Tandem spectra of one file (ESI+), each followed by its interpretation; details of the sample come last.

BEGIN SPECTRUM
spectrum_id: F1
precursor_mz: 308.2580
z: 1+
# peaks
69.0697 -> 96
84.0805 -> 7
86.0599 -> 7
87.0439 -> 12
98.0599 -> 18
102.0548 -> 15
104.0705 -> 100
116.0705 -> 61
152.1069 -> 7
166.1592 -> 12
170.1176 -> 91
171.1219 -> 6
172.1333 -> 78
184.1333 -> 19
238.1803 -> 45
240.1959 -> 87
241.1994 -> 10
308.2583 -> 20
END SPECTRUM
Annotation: Fragments: 104.0705 C4H10NO2+, 69.0697 C5H9+. Composition C19H34NO2+; not identified further. (p = 1.00). RT 542 s.

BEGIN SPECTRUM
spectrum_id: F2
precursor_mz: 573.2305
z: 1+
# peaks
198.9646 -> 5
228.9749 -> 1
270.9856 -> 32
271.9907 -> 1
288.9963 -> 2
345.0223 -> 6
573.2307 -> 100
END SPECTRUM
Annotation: No confident match or formula. RT 1491 s.

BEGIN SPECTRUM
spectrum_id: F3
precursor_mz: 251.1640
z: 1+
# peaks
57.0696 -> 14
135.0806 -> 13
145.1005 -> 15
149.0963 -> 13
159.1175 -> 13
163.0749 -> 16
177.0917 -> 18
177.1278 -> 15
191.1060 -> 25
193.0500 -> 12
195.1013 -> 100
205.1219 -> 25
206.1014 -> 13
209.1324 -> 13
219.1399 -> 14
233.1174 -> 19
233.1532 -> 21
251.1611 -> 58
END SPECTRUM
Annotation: Not annotated. RT 1538 s.

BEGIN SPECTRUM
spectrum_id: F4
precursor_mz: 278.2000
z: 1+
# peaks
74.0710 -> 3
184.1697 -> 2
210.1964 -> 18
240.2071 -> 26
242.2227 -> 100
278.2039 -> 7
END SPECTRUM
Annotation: Unknown. RT 479 s.

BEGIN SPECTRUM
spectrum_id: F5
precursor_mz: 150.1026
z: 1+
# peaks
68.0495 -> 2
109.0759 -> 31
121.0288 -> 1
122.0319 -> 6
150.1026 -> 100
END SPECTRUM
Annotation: Main product ions: 109.0759 C6H9N2+, 68.0495 C4H6N+. Composition C8H12N3+; not identified further. (p = 0.99). RT 1578 s.

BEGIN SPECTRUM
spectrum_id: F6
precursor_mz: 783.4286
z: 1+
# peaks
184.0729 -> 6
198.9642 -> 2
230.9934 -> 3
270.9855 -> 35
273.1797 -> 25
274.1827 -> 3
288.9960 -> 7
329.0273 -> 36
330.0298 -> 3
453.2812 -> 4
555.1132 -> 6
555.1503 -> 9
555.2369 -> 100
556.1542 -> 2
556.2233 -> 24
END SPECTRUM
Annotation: Unknown. RT 1489 s.

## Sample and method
Source given for the study: environmental samples
Instrument: Q Exactive
Study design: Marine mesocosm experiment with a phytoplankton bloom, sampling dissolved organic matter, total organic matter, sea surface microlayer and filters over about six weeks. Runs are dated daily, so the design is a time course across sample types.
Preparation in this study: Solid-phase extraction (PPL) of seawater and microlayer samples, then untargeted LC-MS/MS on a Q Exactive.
This injection: material: total organic matter; setting: seaspray mesocosm; extract: solid-phase extraction (PPL)
Study: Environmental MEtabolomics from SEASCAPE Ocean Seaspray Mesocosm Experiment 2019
